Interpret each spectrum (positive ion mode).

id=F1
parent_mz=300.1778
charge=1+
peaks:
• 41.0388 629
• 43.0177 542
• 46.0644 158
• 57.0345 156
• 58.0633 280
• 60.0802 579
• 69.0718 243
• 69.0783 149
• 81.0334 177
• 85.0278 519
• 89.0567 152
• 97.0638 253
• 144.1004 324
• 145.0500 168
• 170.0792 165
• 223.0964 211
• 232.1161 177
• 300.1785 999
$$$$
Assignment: [M+H]+ of CAR 8:2;O, C15H25NO5 (rule-based lipid annotation). The places of the oxygens and of any double bond are not determined. Observed at 6.4 min. Collision energy 20.

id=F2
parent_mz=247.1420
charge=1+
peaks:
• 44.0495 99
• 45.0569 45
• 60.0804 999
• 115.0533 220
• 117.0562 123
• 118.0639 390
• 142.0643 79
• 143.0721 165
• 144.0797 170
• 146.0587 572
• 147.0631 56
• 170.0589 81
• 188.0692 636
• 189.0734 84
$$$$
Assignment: Peaks explained: 188.0692 C11H10NO2+, 146.0587 C9H8NO+, 144.0797 C10H10N+, 118.0639 C8H8N+, 115.0533 C9H7+, 60.0804 C3H10N+. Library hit: Hypaphorine; C14H18N2O2; [M+H]+; C[N+](C)(C)C(Cc1c[nH]c2ccccc12)C(=O)[O-]. Isomers are not excluded. Class: Carboxylic acids and derivatives. Observed at 6.4 min. Collision energy 20.

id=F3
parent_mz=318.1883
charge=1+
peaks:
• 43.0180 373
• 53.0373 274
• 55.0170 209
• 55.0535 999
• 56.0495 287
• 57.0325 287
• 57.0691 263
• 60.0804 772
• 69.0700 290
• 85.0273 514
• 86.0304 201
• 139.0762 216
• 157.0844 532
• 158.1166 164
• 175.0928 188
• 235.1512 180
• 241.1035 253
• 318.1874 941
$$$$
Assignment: Fragments are those of a acylcarnitine. Mass fits CAR 8:1;O2, C15H27NO6, as [M+H]+. Observed at 6.3 min. Collision energy 20.

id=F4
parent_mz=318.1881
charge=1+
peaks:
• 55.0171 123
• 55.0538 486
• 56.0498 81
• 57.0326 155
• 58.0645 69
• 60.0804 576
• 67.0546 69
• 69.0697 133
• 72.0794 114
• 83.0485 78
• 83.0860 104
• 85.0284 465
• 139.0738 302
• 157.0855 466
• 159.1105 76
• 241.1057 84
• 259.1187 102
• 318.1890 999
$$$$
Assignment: Fragments are those of a acylcarnitine. Mass fits CAR 8:1;O2, C15H27NO6, as [M+H]+. Observed at 6.3 min. Collision energy 20.

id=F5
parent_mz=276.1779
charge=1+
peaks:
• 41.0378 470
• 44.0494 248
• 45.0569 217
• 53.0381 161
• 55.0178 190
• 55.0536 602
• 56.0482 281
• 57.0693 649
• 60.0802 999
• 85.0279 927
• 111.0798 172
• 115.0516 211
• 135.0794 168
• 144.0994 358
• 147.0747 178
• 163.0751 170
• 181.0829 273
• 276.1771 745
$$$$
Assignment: acylcarnitine; CAR 6:0;O; C13H25NO5; [M+H]+. Only the carbons, unsaturation and extra oxygens of the chain are known. Observed at 6.5 min. Collision energy 20.

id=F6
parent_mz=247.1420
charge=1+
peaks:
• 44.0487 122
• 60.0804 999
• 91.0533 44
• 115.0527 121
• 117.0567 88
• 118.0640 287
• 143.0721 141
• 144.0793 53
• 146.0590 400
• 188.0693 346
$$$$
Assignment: Level 3: C14H18N2O2 | [M+H]+ | Hypaphorine or isomer | C[N+](C)(C)C(Cc1c[nH]c2ccccc12)C(=O)[O-]. Observed at 6.4 min. Collision energy 20.

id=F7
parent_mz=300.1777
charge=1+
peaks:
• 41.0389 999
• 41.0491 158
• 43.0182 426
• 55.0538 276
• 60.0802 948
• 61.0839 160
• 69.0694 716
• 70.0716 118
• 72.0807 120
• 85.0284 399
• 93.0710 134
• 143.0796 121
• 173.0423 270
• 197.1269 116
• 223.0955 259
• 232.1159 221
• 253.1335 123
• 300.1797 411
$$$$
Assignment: Ion formula C15H26NO5+; adduct and structure open. Observed at 6.4 min. Collision energy 20.

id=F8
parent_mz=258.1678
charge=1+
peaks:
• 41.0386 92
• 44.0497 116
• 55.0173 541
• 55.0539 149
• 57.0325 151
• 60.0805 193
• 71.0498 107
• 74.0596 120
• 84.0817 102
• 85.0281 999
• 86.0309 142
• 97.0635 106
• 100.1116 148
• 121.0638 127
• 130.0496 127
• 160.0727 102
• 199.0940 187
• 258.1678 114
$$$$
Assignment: Level 3: CAR 6:1 | C13H23NO4 | [M+H]+. Observed at 6.5 min. Collision energy 20.

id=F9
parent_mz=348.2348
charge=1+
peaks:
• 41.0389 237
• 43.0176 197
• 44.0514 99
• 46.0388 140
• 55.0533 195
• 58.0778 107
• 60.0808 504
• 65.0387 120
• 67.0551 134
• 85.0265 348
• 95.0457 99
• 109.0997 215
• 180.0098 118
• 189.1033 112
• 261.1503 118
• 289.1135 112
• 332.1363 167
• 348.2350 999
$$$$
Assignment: CAR 10:0;O2, C17H33NO6, [M+H]+; acylcarnitine by its class-specific fragments. The places of the oxygens and of any double bond are not determined. Observed at 6.4 min. Collision energy 20.

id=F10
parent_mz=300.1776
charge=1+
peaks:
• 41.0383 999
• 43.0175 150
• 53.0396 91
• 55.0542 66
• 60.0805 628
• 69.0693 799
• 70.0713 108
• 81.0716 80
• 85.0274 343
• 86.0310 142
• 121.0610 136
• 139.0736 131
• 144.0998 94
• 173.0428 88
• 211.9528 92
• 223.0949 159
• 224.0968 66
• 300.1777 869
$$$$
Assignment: Fragment formulas: 85.0274 C4H5O2+, 69.0693 C5H9+, 60.0805 C3H10N+, 41.0383 C3H5+. Ion formula C15H26NO5+; adduct and structure open. Observed at 6.5 min. Collision energy 20.

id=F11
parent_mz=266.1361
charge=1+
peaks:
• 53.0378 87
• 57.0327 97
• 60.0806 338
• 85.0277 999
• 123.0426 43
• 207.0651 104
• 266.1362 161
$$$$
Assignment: Ion formula C14H20NO4+; adduct and structure open. Observed at 6.4 min. Collision energy 20.

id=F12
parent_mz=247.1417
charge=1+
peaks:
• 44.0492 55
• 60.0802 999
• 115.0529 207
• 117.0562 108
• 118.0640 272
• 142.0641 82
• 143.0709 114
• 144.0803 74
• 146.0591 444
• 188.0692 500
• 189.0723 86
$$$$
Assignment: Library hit: Hypaphorine; C14H18N2O2; [M+H]+; c1ccc2c(CC(C(=O)[O-])[N+](C)(C)C)c[nH]c2c1. Observed at 6.5 min. Collision energy 20.

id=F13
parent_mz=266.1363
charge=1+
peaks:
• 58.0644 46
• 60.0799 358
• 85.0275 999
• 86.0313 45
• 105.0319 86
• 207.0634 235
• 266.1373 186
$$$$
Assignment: Fragments: 207.0634 C11H11O4+, 105.0319 C7H5O+, 85.0275 C4H5O2+, 60.0799 C3H10N+, 58.0644 C3H8N+. Ion formula C14H20NO4+; adduct and structure open. Observed at 6.4 min. Collision energy 20.

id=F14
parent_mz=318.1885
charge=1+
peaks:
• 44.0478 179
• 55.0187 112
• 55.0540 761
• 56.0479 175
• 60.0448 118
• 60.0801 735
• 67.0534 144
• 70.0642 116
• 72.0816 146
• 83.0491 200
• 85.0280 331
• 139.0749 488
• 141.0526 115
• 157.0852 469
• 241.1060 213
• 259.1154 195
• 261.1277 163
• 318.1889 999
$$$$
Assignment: [M+H]+ of CAR 8:1;O2, C15H27NO6 (rule-based lipid annotation). Only the carbons, unsaturation and extra oxygens of the chain are known. Observed at 6.3 min. Collision energy 20.

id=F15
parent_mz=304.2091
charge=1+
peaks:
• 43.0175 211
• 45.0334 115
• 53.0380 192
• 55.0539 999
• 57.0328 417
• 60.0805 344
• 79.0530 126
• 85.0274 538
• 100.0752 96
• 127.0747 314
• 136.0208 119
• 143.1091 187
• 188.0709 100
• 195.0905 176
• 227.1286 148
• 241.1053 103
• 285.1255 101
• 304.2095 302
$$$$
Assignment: Fragment formulas: 85.0274 C4H5O2+, 55.0539 C4H7+. Fragments are those of a acylcarnitine. Mass fits CAR 8:0;O, C15H29NO5, as [M+H]+. Observed at 6.2 min. Collision energy 20.

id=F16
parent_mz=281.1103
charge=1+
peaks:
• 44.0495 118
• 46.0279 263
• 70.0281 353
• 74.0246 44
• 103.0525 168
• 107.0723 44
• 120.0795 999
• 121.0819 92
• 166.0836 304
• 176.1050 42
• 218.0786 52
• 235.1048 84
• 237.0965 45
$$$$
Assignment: Peaks explained: 218.0786 C12H12NO3+, 120.0795 C8H10N+, 103.0525 C8H7+, 70.0281 C3H4NO+, 46.0279 CH4NO+, 44.0495 C2H6N+. Ion C13H17N2O5+, likely [M+H]+ of C13H16N2O5; structure open. Observed at 6.2 min. Collision energy 20.
Chance of each structure for C13H16N2O5 [M+H]+: beta-aspartyl-phenylalanine, NC(CC(=O)NC(Cc1ccccc1)C(=O)O)C(=O)O (0.45) | other (0.55)

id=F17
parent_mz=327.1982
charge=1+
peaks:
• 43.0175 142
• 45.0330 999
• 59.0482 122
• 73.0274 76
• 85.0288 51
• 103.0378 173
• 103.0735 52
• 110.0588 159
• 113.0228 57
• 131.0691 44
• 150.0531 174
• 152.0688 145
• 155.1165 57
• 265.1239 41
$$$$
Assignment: Ion C14H31O8+, likely [M+H]+ of C14H30O8; structure open. Likely class: Organooxygen compounds. Observed at 6.4 min. Collision energy 20.
Chance of each structure for C14H30O8 [M+H]+: heptaethylene glycol, OCCOCCOCCOCCOCCOCCOCCO (0.30) | other (0.70)

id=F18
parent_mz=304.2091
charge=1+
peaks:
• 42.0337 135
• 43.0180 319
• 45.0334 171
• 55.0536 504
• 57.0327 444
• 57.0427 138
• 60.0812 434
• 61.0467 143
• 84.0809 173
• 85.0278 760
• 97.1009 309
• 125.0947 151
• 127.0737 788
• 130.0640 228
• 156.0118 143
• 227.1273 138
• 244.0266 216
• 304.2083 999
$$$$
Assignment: Fragments are those of a acylcarnitine. Mass fits CAR 8:0;O, C15H29NO5, as [M+H]+. Observed at 6.2 min. Collision energy 20.

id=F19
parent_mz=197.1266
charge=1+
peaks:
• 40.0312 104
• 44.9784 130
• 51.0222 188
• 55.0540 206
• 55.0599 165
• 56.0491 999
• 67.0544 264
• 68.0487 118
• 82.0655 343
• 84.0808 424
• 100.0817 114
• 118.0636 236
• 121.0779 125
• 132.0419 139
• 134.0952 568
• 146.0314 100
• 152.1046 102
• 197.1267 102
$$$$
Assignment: Ion formula C10H17N2O2+; adduct and structure open. Observed at 6.3 min. Collision energy 20.

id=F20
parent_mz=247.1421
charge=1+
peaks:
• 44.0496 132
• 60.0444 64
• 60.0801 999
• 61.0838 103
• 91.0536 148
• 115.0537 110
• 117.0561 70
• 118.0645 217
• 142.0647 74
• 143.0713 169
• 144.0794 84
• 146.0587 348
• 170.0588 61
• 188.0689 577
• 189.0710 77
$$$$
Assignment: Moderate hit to Hypaphorine, C[N+](C)(C)C(Cc1c[nH]c2ccccc12)C(=O)[O-]; C14H18N2O2 as [M+H]+. The formula is firmer than the structure. (Organic acids and derivatives / Carboxylic acids and derivatives). Observed at 6.4 min. Collision energy 20.

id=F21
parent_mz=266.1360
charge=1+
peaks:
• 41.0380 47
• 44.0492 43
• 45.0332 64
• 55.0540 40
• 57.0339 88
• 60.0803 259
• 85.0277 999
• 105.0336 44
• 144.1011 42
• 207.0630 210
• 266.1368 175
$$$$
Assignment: Ion formula C14H20NO4+; adduct and structure open. Observed at 6.4 min. Collision energy 20.

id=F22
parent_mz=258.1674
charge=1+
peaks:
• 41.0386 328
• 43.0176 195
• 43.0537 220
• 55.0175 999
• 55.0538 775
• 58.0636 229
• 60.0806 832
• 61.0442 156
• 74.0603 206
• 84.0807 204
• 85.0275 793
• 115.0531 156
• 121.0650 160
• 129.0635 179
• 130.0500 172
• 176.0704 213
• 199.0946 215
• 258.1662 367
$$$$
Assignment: [M+H]+ of CAR 6:1, C13H23NO4 (rule-based lipid annotation). The chain is known only by its carbons and double bonds. Observed at 6.5 min. Collision energy 20.

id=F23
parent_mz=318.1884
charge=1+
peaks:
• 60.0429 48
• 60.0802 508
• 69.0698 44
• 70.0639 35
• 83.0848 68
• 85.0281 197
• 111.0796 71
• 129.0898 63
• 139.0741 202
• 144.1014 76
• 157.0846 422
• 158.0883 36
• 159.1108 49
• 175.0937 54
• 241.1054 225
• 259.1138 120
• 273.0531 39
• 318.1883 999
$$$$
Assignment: Fragment formulas: 241.1054 C12H17O5+, 157.0846 C8H13O3+, 139.0741 C8H11O2+, 60.0802 C3H10N+. Ion formula C15H28NO6+; adduct and structure open. Observed at 6.3 min. Collision energy 20.

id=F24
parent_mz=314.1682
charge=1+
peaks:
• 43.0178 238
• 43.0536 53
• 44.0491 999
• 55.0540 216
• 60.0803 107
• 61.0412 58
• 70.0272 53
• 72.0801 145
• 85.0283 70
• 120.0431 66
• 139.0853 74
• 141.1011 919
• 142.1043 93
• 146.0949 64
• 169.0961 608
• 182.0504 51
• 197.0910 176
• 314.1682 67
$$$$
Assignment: Best ion formula, uncertain: C14H24N3O5+. Observed at 6.5 min. Collision energy 20.

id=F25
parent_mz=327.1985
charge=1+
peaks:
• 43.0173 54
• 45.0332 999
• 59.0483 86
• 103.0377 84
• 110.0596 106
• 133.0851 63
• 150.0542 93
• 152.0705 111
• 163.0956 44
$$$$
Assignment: Ion C14H31O8+, likely [M+H]+ of C14H30O8; structure open. Likely class: Organooxygen compounds. Observed at 6.4 min. Collision energy 20.
Chance of each structure for C14H30O8 [M+H]+: heptaethylene glycol, OCCOCCOCCOCCOCCOCCOCCO (0.30) | other (0.70)

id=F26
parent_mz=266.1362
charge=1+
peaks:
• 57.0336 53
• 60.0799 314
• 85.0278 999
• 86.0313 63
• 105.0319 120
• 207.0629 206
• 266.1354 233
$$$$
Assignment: Ion formula C14H20NO4+; adduct and structure open. Observed at 6.4 min. Collision energy 20.

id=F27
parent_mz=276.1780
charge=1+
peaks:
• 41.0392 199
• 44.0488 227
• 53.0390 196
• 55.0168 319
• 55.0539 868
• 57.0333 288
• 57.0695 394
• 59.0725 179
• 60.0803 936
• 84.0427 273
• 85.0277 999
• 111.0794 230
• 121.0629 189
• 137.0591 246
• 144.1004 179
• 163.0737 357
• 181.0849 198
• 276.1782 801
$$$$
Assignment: acylcarnitine; CAR 6:0;O; C13H25NO5; [M+H]+. Only the carbons, unsaturation and extra oxygens of the chain are known. Observed at 6.5 min. Collision energy 20.

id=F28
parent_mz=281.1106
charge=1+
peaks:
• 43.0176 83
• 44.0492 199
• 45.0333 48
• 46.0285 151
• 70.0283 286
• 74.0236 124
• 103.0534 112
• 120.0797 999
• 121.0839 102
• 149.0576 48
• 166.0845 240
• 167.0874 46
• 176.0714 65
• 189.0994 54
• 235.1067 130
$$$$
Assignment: Peaks explained: 235.1067 C12H15N2O3+, 166.0845 C9H12NO2+, 120.0797 C8H10N+, 70.0283 C3H4NO+, 46.0285 CH4NO+, 44.0492 C2H6N+. Ion C13H17N2O5+, likely [M+H]+ of C13H16N2O5; structure open. Observed at 6.3 min. Collision energy 20.
Chance of each structure for C13H16N2O5 [M+H]+: beta-aspartyl-phenylalanine, NC(CC(=O)NC(Cc1ccccc1)C(=O)O)C(=O)O (0.45) | other (0.55)

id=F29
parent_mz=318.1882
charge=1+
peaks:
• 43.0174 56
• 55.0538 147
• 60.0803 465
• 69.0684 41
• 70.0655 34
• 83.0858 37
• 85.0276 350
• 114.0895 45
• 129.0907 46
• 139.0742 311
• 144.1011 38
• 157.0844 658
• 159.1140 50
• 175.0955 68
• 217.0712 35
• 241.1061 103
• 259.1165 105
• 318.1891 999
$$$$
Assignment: acylcarnitine; CAR 8:1;O2; C15H27NO6; [M+H]+. Only the carbons, unsaturation and extra oxygens of the chain are known. Observed at 6.3 min. Collision energy 20.

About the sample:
Source: Homo sapiens
Acquired on: Bruker TIMS tof MS
Extract: FASP residue (concentrate)
Material: urine
Sample: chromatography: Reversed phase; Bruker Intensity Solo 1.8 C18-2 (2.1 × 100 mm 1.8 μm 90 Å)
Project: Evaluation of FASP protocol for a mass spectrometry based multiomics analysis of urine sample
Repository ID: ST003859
